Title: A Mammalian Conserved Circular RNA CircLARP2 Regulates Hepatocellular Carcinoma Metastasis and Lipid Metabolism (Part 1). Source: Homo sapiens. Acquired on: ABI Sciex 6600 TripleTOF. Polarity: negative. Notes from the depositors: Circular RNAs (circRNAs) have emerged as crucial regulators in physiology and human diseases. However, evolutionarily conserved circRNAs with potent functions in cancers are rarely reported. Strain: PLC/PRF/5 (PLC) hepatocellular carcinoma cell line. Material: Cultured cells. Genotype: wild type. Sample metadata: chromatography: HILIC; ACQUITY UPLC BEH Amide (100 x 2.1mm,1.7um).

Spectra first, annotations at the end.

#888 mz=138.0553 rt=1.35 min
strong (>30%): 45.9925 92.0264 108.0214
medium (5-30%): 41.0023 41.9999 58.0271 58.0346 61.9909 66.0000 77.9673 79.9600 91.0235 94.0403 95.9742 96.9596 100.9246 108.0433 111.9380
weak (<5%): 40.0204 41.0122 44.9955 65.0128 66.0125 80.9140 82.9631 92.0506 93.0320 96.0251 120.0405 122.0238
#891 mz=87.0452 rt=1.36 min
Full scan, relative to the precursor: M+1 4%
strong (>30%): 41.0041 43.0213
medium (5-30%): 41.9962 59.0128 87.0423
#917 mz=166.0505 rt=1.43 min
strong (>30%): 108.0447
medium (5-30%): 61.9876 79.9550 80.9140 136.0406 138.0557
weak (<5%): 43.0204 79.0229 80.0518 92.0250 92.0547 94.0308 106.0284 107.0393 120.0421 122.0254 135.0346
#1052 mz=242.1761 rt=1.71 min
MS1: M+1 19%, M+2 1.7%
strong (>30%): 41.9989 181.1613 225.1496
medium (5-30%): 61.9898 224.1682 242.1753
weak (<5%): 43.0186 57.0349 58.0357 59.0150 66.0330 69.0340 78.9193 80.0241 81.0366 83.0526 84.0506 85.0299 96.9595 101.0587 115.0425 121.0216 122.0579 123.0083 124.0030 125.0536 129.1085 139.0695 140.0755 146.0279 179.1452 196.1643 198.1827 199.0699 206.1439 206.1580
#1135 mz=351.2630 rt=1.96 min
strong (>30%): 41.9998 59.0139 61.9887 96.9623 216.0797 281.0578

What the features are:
888 (138.0553): The ion is C7H8NO2-.
Assigned peaks: m/z 41.9999 CNO- (C6H8O lost); m/z 41.0023 C2HO- (C5H7NO lost)
891 (87.0452): The ion is C4H7O2-.
Assigned peaks: m/z 59.0128 C2H3O2- (C2H4 lost); m/z 41.0041 C2HO- (C2H6O lost)
917 (166.0505): Formula C8H9NO3, ion [M-H]-. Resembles Pyridoxal (Cc1ncc(CO)c(C=O)c1O) but not peak for peak; possibly an isomer.
Assigned peaks: m/z 138.0557 C7H8NO2- (CO lost); m/z 136.0406 C7H6NO2- (CH2O lost); m/z 122.0254 C6H4NO2- (C2H4O lost); m/z 108.0447 C6H6NO- (C2H2O2 lost); m/z 94.0308 C5H4NO- (C3H4O2 lost)
1052 (242.1761): Ion C13H24NO3-, likely [M-H]- of C13H25NO3; structure open.
Assigned peaks: m/z 242.1753 C13H24NO3- precursor; m/z 225.1496 C13H21O3- (NH3 lost); m/z 181.1613 C12H21O- (CH3NO2 lost); m/z 41.9989 CNO-
Candidates for C13H25NO3 [M-H]-, with the chance of each: 13-amino-13-oxotridecanoic acid, NC(=O)CCCCCCCCCCCC(=O)O (in silico) 0.17; not listed 0.83
1135 (351.2630): The ion is C20H35N2O3-. Possibly formed in the source.
Assigned peaks: m/z 59.0139 C2H3O2-; m/z 41.9998 CNO-
